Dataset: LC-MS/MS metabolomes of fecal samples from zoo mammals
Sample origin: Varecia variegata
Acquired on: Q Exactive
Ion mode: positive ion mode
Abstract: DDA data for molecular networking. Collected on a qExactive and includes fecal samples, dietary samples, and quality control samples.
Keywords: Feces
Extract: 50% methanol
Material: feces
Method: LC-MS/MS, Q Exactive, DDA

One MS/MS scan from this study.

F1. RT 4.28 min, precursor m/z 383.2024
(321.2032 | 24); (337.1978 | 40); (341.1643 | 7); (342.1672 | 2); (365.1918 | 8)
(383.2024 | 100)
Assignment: Likely formula C18H32O7 ([M+Na]+, ion C18H32NaO7+).
Peak assignments: 321.2032 = C17H30NaO4+ (loss of CH2O3); 337.1978 = C17H30NaO5+ (loss of CH2O2); 383.2024 = precursor
Ranked candidates for C18H32O7 [M+Na]+: CJ-13, CCCCCCCCCCCCC(C(=O)O)C(O)(CC(=O)O)C(=O)O: 0.26; CCCCCCCCCCC(C(=O)O)C(O)(CCC(=O)OC)C(=O)O: 0.06; none of these: 0.68
